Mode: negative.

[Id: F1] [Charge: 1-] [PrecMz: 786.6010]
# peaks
[140.0116, 3]
[196.0379, 3]
[267.2329, 100] [C17H31O2-]
[268.2364, 5]
[281.2486, 8] [C18H33O2-]
[295.2642, 14] [C19H35O2-]
[311.2957, 4] [C20H39O2-]
[325.3109, 3]
[339.3267, 33] [C22H43O2-]
[340.3294, 2]
[361.1326, 8]
[536.3724, 4] [C27H55NO7P-]
[786.6024, 15] [C44H85NO8P- precursor]
//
Level 3: PE 17:1_22:0 | C44H86NO8P | [M-H]-. Double-bond positions are not determined. RT 18.0 min. Energy setting: 30.

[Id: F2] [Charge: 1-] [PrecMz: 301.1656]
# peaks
[59.0138, 100] [C2H3O2-]
[87.0096, 23] [C3H3O3-]
[113.0601, 21] [C6H9O2- (loss of C9H16O4)]
[121.0294, 46] [C7H5O2- (loss of C8H20O4)]
//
Ion formula C15H25O6-; adduct and structure open. RT 17.9 min. Energy setting: 30.

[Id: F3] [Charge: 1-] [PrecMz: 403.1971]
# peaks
[59.0139, 100] [C2H3O2-]
[87.0095, 18] [C3H3O3-]
[97.0660, 20] [C6H9O-]
[113.0610, 24] [C6H9O2-]
[403.1972, 28] [C19H31O9- precursor]
//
Ion formula C19H31O9-; adduct and structure open. RT 18.0 min. Energy setting: 30.

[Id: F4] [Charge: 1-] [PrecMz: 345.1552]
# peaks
[57.0347, 14] [C3H5O-]
[59.0139, 100] [C2H3O2-]
[87.0087, 29] [C3H3O3-]
[91.0047, 13]
[111.0448, 14] [C6H7O2-]
[113.0607, 22] [C6H9O2-]
[181.0420, 14]
[345.1544, 46] [C16H25O8- precursor]
//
Ion formula C16H25O8-; adduct and structure open. RT 18.0 min. Energy setting: 30.

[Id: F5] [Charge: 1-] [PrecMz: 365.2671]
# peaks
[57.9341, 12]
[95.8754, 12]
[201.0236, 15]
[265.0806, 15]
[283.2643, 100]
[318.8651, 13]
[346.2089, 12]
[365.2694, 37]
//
Unassigned. RT 17.9 min. Energy setting: 30.

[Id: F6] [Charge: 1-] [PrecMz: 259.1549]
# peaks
[57.0347, 22] [C3H5O-]
[59.0139, 50] [C2H3O2-]
[87.0085, 100] [C3H3O3- (loss of C10H20O2)]
[93.8679, 16]
[99.0455, 21] [C5H7O2- (loss of C8H16O3)]
[123.9694, 16]
[153.9526, 17]
[195.2362, 15]
[259.1561, 62] [C13H23O5- precursor]
//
Ion formula C13H23O5-; adduct and structure open. RT 17.9 min. Energy setting: 30.

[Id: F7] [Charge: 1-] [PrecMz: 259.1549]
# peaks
[59.0139, 64] [C2H3O2-]
[87.0085, 100] [C3H3O3- (loss of C10H20O2)]
[99.0452, 31] [C5H7O2- (loss of C8H16O3)]
[124.0809, 18]
[259.1562, 52] [C13H23O5- precursor]
//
Ion formula C13H23O5-; adduct and structure open. RT 18.0 min. Energy setting: 30.

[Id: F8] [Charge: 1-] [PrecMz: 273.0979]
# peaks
[59.0139, 100] [C2H3O2-]
[87.0088, 60] [C3H3O3- (loss of C9H14O4)]
[169.0872, 25] [C9H13O3- (loss of C3H4O4)]
[213.0776, 88] [C10H13O5- (loss of C2H4O2)]
[217.8816, 21]
[218.1630, 22]
[273.0987, 70] [C12H17O7- precursor]
//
Ion formula C12H17O7-; adduct and structure open. RT 18.0 min. Energy setting: 30.

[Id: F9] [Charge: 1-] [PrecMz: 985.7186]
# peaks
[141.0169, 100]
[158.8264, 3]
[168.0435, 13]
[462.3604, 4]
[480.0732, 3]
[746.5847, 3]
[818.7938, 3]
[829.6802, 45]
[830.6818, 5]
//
No annotation. RT 18.0 min. Energy setting: 30.

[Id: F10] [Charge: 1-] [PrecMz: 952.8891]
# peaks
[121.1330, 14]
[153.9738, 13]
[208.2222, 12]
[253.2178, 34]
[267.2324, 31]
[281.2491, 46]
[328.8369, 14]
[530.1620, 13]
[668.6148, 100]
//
Unassigned. RT 17.9 min. Energy setting: 30.

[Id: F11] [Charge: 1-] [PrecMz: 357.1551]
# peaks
[59.0139, 100] [C2H3O2-]
[87.0091, 37] [C3H3O3-]
[143.0706, 28] [C7H11O3-]
[295.2294, 25]
//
Ion formula C17H25O8-; adduct and structure open. RT 18.0 min. Energy setting: 30.

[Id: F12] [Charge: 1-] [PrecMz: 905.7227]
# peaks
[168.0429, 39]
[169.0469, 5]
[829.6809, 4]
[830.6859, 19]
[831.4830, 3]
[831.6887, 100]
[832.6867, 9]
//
No annotation. RT 18.0 min. Energy setting: 30.

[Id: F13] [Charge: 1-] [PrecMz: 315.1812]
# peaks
[59.0139, 100] [C2H3O2-]
[87.0089, 30] [C3H3O3-]
[99.0456, 19] [C5H7O2-]
[315.1824, 39] [C16H27O6- precursor]
//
Ion formula C16H27O6-; adduct and structure open. RT 18.0 min. Energy setting: 30.

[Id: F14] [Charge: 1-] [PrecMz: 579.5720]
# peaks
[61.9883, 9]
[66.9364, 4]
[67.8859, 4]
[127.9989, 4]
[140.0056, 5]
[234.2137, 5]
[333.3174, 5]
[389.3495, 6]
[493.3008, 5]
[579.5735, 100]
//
Unassigned. RT 18.0 min. Energy setting: 30.

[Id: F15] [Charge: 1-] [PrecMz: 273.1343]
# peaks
[57.0343, 16] [C3H5O-]
[59.0139, 86] [C2H3O2-]
[73.0290, 16] [C3H5O2-]
[87.0082, 29] [C3H3O3- (loss of C10H18O3)]
[113.8622, 16]
[126.8954, 16]
[213.0778, 100] [C10H13O5- (loss of C3H8O)]
[240.8726, 19]
[273.1354, 69] [C13H21O6- precursor]
//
Ion formula C13H21O6-; adduct and structure open. RT 18.0 min. Energy setting: 30.

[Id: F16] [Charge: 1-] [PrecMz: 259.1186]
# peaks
[57.0344, 22] [C3H5O-]
[59.0140, 61] [C2H3O2-]
[87.0086, 92] [C3H3O3- (loss of C9H16O3)]
[99.0450, 24] [C5H7O2- (loss of C7H12O4)]
[113.0602, 21] [C6H9O2- (loss of C6H10O4)]
[159.9804, 16]
[259.1193, 100] [C12H19O6- precursor]
//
Ion formula C12H19O6-; adduct and structure open. RT 18.0 min. Energy setting: 30.

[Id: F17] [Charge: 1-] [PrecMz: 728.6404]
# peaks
[241.2173, 2]
[253.2173, 3]
[279.2328, 2]
[281.2487, 13] [C18H33O2-]
[337.3477, 3]
[382.3693, 3]
[383.3531, 15] [C24H47O3-]
[426.3953, 9] [C26H52NO3-]
[438.3953, 8] [C27H52NO3-]
[650.6077, 2]
[668.6201, 100] [C41H82NO5- (loss of C2H4O2)]
[669.6239, 16]
//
Likely formula C41H83NO5 ([M+CH3COO]-, ion C43H86NO7-). Likely class: Sphingolipids. RT 18.0 min. Energy setting: 30.

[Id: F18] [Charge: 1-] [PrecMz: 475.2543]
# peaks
[57.0345, 35] [C3H5O-]
[59.0139, 100] [C2H3O2-]
[78.0458, 26]
[213.9506, 24]
[244.9747, 31]
[372.2010, 27]
[388.9547, 26]
//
Ion formula C23H39O10-; adduct and structure open. Another ion of the same compound would help confirm this. RT 17.9 min. Energy setting: 30.

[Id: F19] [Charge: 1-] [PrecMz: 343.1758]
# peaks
[59.0139, 100] [C2H3O2-]
[87.0089, 46] [C3H3O3-]
[121.1375, 25]
[282.9924, 23]
//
Ion formula C17H27O7-; adduct and structure open. RT 18.0 min. Energy setting: 30.

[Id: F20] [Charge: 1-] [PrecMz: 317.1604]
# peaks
[57.0346, 22] [C3H5O-]
[59.0139, 100] [C2H3O2-]
[87.0087, 38] [C3H3O3-]
[97.0657, 16] [C6H9O-]
[99.0452, 44] [C5H7O2-]
[113.0616, 22] [C6H9O2-]
[217.1916, 16]
[234.9763, 16]
[317.1607, 30] [C15H25O7- precursor]
//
Best ion formula, uncertain: C15H25O7-. RT 17.9 min. Energy setting: 30.

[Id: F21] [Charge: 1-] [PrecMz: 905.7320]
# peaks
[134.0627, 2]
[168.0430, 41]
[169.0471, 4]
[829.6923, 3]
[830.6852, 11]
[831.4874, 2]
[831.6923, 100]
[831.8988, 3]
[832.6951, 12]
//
No annotation. RT 17.9 min. Energy setting: 30.

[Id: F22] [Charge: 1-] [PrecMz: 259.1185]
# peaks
[57.0345, 27] [C3H5O-]
[59.0139, 61] [C2H3O2-]
[87.0088, 100] [C3H3O3- (loss of C9H16O3)]
[99.0452, 24] [C5H7O2- (loss of C7H12O4)]
[250.7450, 19]
[259.1195, 98] [C12H19O6- precursor]
//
Ion formula C12H19O6-; adduct and structure open. RT 17.9 min. Energy setting: 30.

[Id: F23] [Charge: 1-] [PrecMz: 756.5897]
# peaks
[87.0091, 5] [C3H3O3-]
[121.0303, 3]
[140.0114, 2]
[234.7826, 2]
[281.2496, 7] [C18H33O2-]
[295.2644, 100] [C19H35O2-]
[295.3071, 4]
[296.2686, 6]
[309.2795, 8] [C20H37O2-]
[312.1613, 2]
[460.3250, 3]
[478.3289, 3]
[756.5864, 14] [C43H83NO7P- precursor]
//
Likely formula C43H84NO7P ([M-H]-, ion C43H83NO7P-). Likely class: Glycerophospholipids. RT 17.9 min. Energy setting: 30.

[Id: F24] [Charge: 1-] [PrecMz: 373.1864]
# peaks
[59.0139, 100] [C2H3O2-]
[87.0093, 31] [C3H3O3-]
[113.0608, 19] [C6H9O2-]
[253.8364, 21]
//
Ion formula C18H29O8-; adduct and structure open. RT 17.9 min. Energy setting: 30.

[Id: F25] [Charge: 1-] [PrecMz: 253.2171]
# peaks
[54.9318, 10]
[171.1031, 14]
[209.1549, 64] [C13H21O2- (loss of C3H8)]
[253.2166, 100] [C16H29O2- precursor]
//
Ion formula C16H29O2-; adduct and structure open. Possibly formed in the source. RT 18.0 min. Energy setting: 30.

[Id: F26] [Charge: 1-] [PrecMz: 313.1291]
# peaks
[59.0139, 100] [C2H3O2-]
[91.0220, 70]
[193.7742, 26]
//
Ion formula C15H21O7-; adduct and structure open. Another ion of the same compound would help confirm this. RT 17.9 min. Energy setting: 30.

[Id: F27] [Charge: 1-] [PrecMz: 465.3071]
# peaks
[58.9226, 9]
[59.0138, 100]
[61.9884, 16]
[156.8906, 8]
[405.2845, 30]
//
Unknown. RT 17.9 min. Energy setting: 30.

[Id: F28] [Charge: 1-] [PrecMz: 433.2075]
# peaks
[59.0138, 100] [C2H3O2-]
[97.0663, 20] [C6H9O-]
[109.1049, 20]
[244.9760, 32]
[347.1317, 16]
//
Ion formula C20H33O10-; adduct and structure open. RT 18.0 min. Energy setting: 30.

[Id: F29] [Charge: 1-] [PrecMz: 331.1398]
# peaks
[59.0138, 100] [C2H3O2-]
[65.0870, 7]
[87.0086, 14] [C3H3O3-]
[142.8240, 7]
[228.1620, 7]
[271.1194, 14] [C13H19O6- (loss of C2H4O2)]
//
Ion formula C15H23O8-; adduct and structure open. RT 18.0 min. Energy setting: 30.

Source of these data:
Organism or sample type: Caenorhabditis elegans
Acquired on: Thermo Orbitrap ID-X Tribrid
Preparation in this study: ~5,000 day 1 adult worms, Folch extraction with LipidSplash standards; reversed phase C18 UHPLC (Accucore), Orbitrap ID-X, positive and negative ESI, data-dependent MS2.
Medium: NGM plates with OP50, 51 mM NaCl
Material: whole worms (day 1 adults)
Method: negative mode lipidomics, C18
Time: day 1 adult
Genotype: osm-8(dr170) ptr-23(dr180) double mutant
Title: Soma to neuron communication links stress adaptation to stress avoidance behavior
